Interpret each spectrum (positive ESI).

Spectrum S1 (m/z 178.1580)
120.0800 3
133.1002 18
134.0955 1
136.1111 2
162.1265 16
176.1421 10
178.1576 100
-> Ion C12H20N+, likely [M+H]+ of C12H19N; structure open. (p = 0.98). Eluted at 16.5 min.
Peak formulas, by exact mass: 120.0800: C8H10N+ (loss of C4H10); 133.1002: C10H13+ (loss of C2H7N); 134.0955: C9H12N+ (loss of C3H8); 136.1111: C9H14N+ (loss of C3H6); 162.1265: C11H16N+ (loss of CH4); 178.1576: precursor
Structure candidates for C12H19N [M+H]+, most likely first: 2,6-Diisopropylaniline, CC(C)c1cccc(C(C)C)c1N: 31%; something else: 69%

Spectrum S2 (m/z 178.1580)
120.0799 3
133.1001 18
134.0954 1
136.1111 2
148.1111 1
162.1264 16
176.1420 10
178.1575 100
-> Ion C12H20N+, likely [M+H]+ of C12H19N; structure open. Likely class: Benzene and substituted derivatives. (p = 0.98). Eluted at 14.9 min.
Peak formulas, by exact mass: 120.0799: C8H10N+ (loss of C4H10); 133.1001: C10H13+ (loss of C2H7N); 134.0954: C9H12N+ (loss of C3H8); 136.1111: C9H14N+ (loss of C3H6); 148.1111: C10H14N+ (loss of C2H6); 162.1264: C11H16N+ (loss of CH4); 178.1575: precursor
Structure candidates for C12H19N [M+H]+, most likely first: 2,6-Diisopropylaniline, CC(C)c1cccc(C(C)C)c1N: 31%; something else: 69%

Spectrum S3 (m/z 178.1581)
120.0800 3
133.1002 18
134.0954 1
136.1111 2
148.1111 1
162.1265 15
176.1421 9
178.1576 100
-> Ion C12H20N+, likely [M+H]+ of C12H19N; structure open. (p = 0.98). Eluted at 15.7 min.
Peak formulas, by exact mass: 120.0800: C8H10N+ (loss of C4H10); 133.1002: C10H13+ (loss of C2H7N); 134.0954: C9H12N+ (loss of C3H8); 136.1111: C9H14N+ (loss of C3H6); 148.1111: C10H14N+ (loss of C2H6); 162.1265: C11H16N+ (loss of CH4); 178.1576: precursor
Structure candidates for C12H19N [M+H]+, most likely first: 2,6-Diisopropylaniline, CC(C)c1cccc(C(C)C)c1N: 31%; something else: 69%

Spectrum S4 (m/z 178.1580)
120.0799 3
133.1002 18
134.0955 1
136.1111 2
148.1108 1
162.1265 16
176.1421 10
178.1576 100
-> Ion C12H20N+, likely [M+H]+ of C12H19N; structure open. (p = 0.98). Eluted at 15.6 min.
Peak formulas, by exact mass: 120.0799: C8H10N+ (loss of C4H10); 133.1002: C10H13+ (loss of C2H7N); 134.0955: C9H12N+ (loss of C3H8); 136.1111: C9H14N+ (loss of C3H6); 148.1108: C10H14N+ (loss of C2H6); 162.1265: C11H16N+ (loss of CH4); 178.1576: precursor
Structure candidates for C12H19N [M+H]+, most likely first: 2,6-Diisopropylaniline, CC(C)c1cccc(C(C)C)c1N: 31%; something else: 69%

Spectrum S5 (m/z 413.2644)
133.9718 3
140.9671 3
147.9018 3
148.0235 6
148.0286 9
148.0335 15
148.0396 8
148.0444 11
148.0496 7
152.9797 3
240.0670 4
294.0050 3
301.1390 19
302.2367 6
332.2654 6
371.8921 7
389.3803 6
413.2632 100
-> Unassigned. Eluted at 16.4 min.

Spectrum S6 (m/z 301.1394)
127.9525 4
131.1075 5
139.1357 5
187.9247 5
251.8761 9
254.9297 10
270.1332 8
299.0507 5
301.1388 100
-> Not annotated. Eluted at 16.3 min.

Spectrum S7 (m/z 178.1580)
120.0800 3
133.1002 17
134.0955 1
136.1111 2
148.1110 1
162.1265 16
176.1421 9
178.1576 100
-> Ion C12H20N+, likely [M+H]+ of C12H19N; structure open. (p = 0.98). Eluted at 15.3 min.
Peak formulas, by exact mass: 120.0800: C8H10N+ (loss of C4H10); 133.1002: C10H13+ (loss of C2H7N); 134.0955: C9H12N+ (loss of C3H8); 136.1111: C9H14N+ (loss of C3H6); 148.1110: C10H14N+ (loss of C2H6); 162.1265: C11H16N+ (loss of CH4); 178.1576: precursor
Structure candidates for C12H19N [M+H]+, most likely first: 2,6-Diisopropylaniline, CC(C)c1cccc(C(C)C)c1N: 31%; something else: 69%

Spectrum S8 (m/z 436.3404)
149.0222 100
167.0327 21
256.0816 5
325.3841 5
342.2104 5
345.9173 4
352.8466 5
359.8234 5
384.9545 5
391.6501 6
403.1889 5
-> Not annotated. Eluted at 15.1 min.

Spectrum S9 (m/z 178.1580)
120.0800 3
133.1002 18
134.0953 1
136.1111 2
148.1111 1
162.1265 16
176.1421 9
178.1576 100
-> Ion C12H20N+, likely [M+H]+ of C12H19N; structure open. (p = 0.98). Eluted at 16.4 min.
Peak formulas, by exact mass: 120.0800: C8H10N+ (loss of C4H10); 133.1002: C10H13+ (loss of C2H7N); 134.0953: C9H12N+ (loss of C3H8); 136.1111: C9H14N+ (loss of C3H6); 148.1111: C10H14N+ (loss of C2H6); 162.1265: C11H16N+ (loss of CH4); 178.1576: precursor
Structure candidates for C12H19N [M+H]+, most likely first: 2,6-Diisopropylaniline, CC(C)c1cccc(C(C)C)c1N: 31%; something else: 69%

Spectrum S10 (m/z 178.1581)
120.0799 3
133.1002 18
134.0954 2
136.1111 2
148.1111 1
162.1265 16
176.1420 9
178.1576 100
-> Ion C12H20N+, likely [M+H]+ of C12H19N; structure open. (p = 0.98). Eluted at 16.3 min.
Peak formulas, by exact mass: 120.0799: C8H10N+ (loss of C4H10); 133.1002: C10H13+ (loss of C2H7N); 134.0954: C9H12N+ (loss of C3H8); 136.1111: C9H14N+ (loss of C3H6); 148.1111: C10H14N+ (loss of C2H6); 162.1265: C11H16N+ (loss of CH4); 178.1576: precursor
Structure candidates for C12H19N [M+H]+, most likely first: 2,6-Diisopropylaniline, CC(C)c1cccc(C(C)C)c1N: 31%; something else: 69%

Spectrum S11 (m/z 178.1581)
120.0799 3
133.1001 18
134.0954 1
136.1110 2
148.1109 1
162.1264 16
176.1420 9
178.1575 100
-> Ion C12H20N+, likely [M+H]+ of C12H19N; structure open. (p = 0.98). Eluted at 15.1 min.
Peak formulas, by exact mass: 120.0799: C8H10N+ (loss of C4H10); 133.1001: C10H13+ (loss of C2H7N); 134.0954: C9H12N+ (loss of C3H8); 136.1110: C9H14N+ (loss of C3H6); 148.1109: C10H14N+ (loss of C2H6); 162.1264: C11H16N+ (loss of CH4); 178.1575: precursor
Structure candidates for C12H19N [M+H]+, most likely first: 2,6-Diisopropylaniline, CC(C)c1cccc(C(C)C)c1N: 31%; something else: 69%

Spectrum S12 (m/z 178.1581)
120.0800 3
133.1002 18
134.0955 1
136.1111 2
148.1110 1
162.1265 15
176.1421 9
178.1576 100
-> Ion C12H20N+, likely [M+H]+ of C12H19N; structure open. (p = 0.98). Eluted at 16.0 min.
Peak formulas, by exact mass: 120.0800: C8H10N+ (loss of C4H10); 133.1002: C10H13+ (loss of C2H7N); 134.0955: C9H12N+ (loss of C3H8); 136.1111: C9H14N+ (loss of C3H6); 148.1110: C10H14N+ (loss of C2H6); 162.1265: C11H16N+ (loss of CH4); 178.1576: precursor
Structure candidates for C12H19N [M+H]+, most likely first: 2,6-Diisopropylaniline, CC(C)c1cccc(C(C)C)c1N: 31%; something else: 69%

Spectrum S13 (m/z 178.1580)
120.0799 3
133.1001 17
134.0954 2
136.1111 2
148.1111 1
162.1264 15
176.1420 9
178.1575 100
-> Ion C12H20N+, likely [M+H]+ of C12H19N; structure open. (p = 0.98). Eluted at 16.6 min.
Peak formulas, by exact mass: 120.0799: C8H10N+ (loss of C4H10); 133.1001: C10H13+ (loss of C2H7N); 134.0954: C9H12N+ (loss of C3H8); 136.1111: C9H14N+ (loss of C3H6); 148.1111: C10H14N+ (loss of C2H6); 162.1264: C11H16N+ (loss of CH4); 178.1575: precursor
Structure candidates for C12H19N [M+H]+, most likely first: 2,6-Diisopropylaniline, CC(C)c1cccc(C(C)C)c1N: 31%; something else: 69%

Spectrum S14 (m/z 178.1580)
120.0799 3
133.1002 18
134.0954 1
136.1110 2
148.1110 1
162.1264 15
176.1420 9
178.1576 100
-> Ion C12H20N+, likely [M+H]+ of C12H19N; structure open. (p = 0.98). Eluted at 16.7 min.
Peak formulas, by exact mass: 120.0799: C8H10N+ (loss of C4H10); 133.1002: C10H13+ (loss of C2H7N); 134.0954: C9H12N+ (loss of C3H8); 136.1110: C9H14N+ (loss of C3H6); 148.1110: C10H14N+ (loss of C2H6); 162.1264: C11H16N+ (loss of CH4); 178.1576: precursor
Structure candidates for C12H19N [M+H]+, most likely first: 2,6-Diisopropylaniline, CC(C)c1cccc(C(C)C)c1N: 31%; something else: 69%

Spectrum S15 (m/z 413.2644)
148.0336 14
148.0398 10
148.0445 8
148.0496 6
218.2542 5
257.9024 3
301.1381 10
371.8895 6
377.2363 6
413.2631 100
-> Unassigned. Eluted at 16.9 min.

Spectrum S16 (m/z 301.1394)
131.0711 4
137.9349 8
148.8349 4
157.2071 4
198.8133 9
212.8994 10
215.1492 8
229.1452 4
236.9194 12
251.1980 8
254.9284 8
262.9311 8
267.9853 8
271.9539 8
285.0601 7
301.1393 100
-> No confident match or formula. Eluted at 16.2 min.

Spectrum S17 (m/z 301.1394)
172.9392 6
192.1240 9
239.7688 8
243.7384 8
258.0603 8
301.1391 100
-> No annotation. Eluted at 15.7 min.

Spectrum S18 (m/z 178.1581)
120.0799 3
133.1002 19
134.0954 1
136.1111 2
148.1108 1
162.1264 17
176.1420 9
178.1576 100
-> Ion C12H20N+, likely [M+H]+ of C12H19N; structure open. Likely class: Benzene and substituted derivatives. (p = 0.98). Eluted at 15.8 min.
Peak formulas, by exact mass: 120.0799: C8H10N+ (loss of C4H10); 133.1002: C10H13+ (loss of C2H7N); 134.0954: C9H12N+ (loss of C3H8); 136.1111: C9H14N+ (loss of C3H6); 148.1108: C10H14N+ (loss of C2H6); 162.1264: C11H16N+ (loss of CH4); 178.1576: precursor
Structure candidates for C12H19N [M+H]+, most likely first: 2,6-Diisopropylaniline, CC(C)c1cccc(C(C)C)c1N: 31%; something else: 69%

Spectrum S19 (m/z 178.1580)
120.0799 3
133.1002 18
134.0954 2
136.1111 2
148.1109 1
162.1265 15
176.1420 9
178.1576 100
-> Ion C12H20N+, likely [M+H]+ of C12H19N; structure open. Likely class: Benzene and substituted derivatives. (p = 0.98). Eluted at 16.8 min.
Peak formulas, by exact mass: 120.0799: C8H10N+ (loss of C4H10); 133.1002: C10H13+ (loss of C2H7N); 134.0954: C9H12N+ (loss of C3H8); 136.1111: C9H14N+ (loss of C3H6); 148.1109: C10H14N+ (loss of C2H6); 162.1265: C11H16N+ (loss of CH4); 178.1576: precursor
Structure candidates for C12H19N [M+H]+, most likely first: 2,6-Diisopropylaniline, CC(C)c1cccc(C(C)C)c1N: 31%; something else: 69%

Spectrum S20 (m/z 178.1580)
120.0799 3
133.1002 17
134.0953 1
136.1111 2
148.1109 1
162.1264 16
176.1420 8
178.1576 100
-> Ion C12H20N+, likely [M+H]+ of C12H19N; structure open. (p = 0.98). Eluted at 16.2 min.
Peak formulas, by exact mass: 120.0799: C8H10N+ (loss of C4H10); 133.1002: C10H13+ (loss of C2H7N); 134.0953: C9H12N+ (loss of C3H8); 136.1111: C9H14N+ (loss of C3H6); 148.1109: C10H14N+ (loss of C2H6); 162.1264: C11H16N+ (loss of CH4); 178.1576: precursor
Structure candidates for C12H19N [M+H]+, most likely first: 2,6-Diisopropylaniline, CC(C)c1cccc(C(C)C)c1N: 31%; something else: 69%

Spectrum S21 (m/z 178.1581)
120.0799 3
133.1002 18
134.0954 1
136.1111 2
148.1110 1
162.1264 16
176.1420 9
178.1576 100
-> Ion C12H20N+, likely [M+H]+ of C12H19N; structure open. (p = 0.98). Eluted at 15.5 min.
Peak formulas, by exact mass: 120.0799: C8H10N+ (loss of C4H10); 133.1002: C10H13+ (loss of C2H7N); 134.0954: C9H12N+ (loss of C3H8); 136.1111: C9H14N+ (loss of C3H6); 148.1110: C10H14N+ (loss of C2H6); 162.1264: C11H16N+ (loss of CH4); 178.1576: precursor
Structure candidates for C12H19N [M+H]+, most likely first: 2,6-Diisopropylaniline, CC(C)c1cccc(C(C)C)c1N: 31%; something else: 69%

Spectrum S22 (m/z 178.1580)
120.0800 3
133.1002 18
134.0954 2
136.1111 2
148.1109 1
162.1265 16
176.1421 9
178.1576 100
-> Ion C12H20N+, likely [M+H]+ of C12H19N; structure open. Likely class: Benzene and substituted derivatives. (p = 0.98). Eluted at 16.1 min.
Peak formulas, by exact mass: 120.0800: C8H10N+ (loss of C4H10); 133.1002: C10H13+ (loss of C2H7N); 134.0954: C9H12N+ (loss of C3H8); 136.1111: C9H14N+ (loss of C3H6); 148.1109: C10H14N+ (loss of C2H6); 162.1265: C11H16N+ (loss of CH4); 178.1576: precursor
Structure candidates for C12H19N [M+H]+, most likely first: 2,6-Diisopropylaniline, CC(C)c1cccc(C(C)C)c1N: 31%; something else: 69%

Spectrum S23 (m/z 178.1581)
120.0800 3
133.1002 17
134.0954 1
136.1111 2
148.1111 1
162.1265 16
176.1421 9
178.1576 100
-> Ion C12H20N+, likely [M+H]+ of C12H19N; structure open. (p = 0.98). Eluted at 17.0 min.
Peak formulas, by exact mass: 120.0800: C8H10N+ (loss of C4H10); 133.1002: C10H13+ (loss of C2H7N); 134.0954: C9H12N+ (loss of C3H8); 136.1111: C9H14N+ (loss of C3H6); 148.1111: C10H14N+ (loss of C2H6); 162.1265: C11H16N+ (loss of CH4); 178.1576: precursor
Structure candidates for C12H19N [M+H]+, most likely first: 2,6-Diisopropylaniline, CC(C)c1cccc(C(C)C)c1N: 31%; something else: 69%

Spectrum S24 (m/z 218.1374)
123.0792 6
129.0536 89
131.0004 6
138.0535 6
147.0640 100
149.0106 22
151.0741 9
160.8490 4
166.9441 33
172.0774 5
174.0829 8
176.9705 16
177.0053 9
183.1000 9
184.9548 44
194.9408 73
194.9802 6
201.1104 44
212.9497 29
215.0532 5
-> Ion C10H20NO4+, likely [M+NH4]+ of C10H16O4; structure open. (p = 0.92). Eluted at 15.0 min.
Peak formulas, by exact mass: 123.0792: C8H11O+ (loss of C2H9NO3); 129.0536: C6H9O3+ (loss of C4H11NO); 147.0640: C6H11O4+ (loss of C4H9N); 151.0741: C9H11O2+ (loss of CH9NO2); 183.1000: C10H15O3+ (loss of H2O + NH3); 201.1104: C10H17O4+ (loss of NH3)

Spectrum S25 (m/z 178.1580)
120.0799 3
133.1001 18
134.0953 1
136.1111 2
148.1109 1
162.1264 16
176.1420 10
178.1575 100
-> Ion C12H20N+, likely [M+H]+ of C12H19N; structure open. Likely class: Benzene and substituted derivatives. (p = 0.98). Eluted at 15.4 min.
Peak formulas, by exact mass: 120.0799: C8H10N+ (loss of C4H10); 133.1001: C10H13+ (loss of C2H7N); 134.0953: C9H12N+ (loss of C3H8); 136.1111: C9H14N+ (loss of C3H6); 148.1109: C10H14N+ (loss of C2H6); 162.1264: C11H16N+ (loss of CH4); 178.1575: precursor
Structure candidates for C12H19N [M+H]+, most likely first: 2,6-Diisopropylaniline, CC(C)c1cccc(C(C)C)c1N: 31%; something else: 69%

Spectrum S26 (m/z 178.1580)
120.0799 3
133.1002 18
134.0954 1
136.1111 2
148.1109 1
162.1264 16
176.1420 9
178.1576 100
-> Ion C12H20N+, likely [M+H]+ of C12H19N; structure open. Likely class: Benzene and substituted derivatives. (p = 0.98). Eluted at 15.2 min.
Peak formulas, by exact mass: 120.0799: C8H10N+ (loss of C4H10); 133.1002: C10H13+ (loss of C2H7N); 134.0954: C9H12N+ (loss of C3H8); 136.1111: C9H14N+ (loss of C3H6); 148.1109: C10H14N+ (loss of C2H6); 162.1264: C11H16N+ (loss of CH4); 178.1576: precursor
Structure candidates for C12H19N [M+H]+, most likely first: 2,6-Diisopropylaniline, CC(C)c1cccc(C(C)C)c1N: 31%; something else: 69%

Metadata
Listed for the study as a whole: Synechococcus, environmental samples
Instrument: Orbitrap Fusion
Preparation in this study: Solid-phase extraction (PPL) of marine DOM; LC-MS/MS in positive mode on an Orbitrap Fusion.
Run details: material: marine DOM (PPL extract); method: positive mode MS2, Orbitrap Fusion
Project: DOM Interlab-LCMS 2021 - lab20
Tags: DOM, Inter-Lab study
Accession: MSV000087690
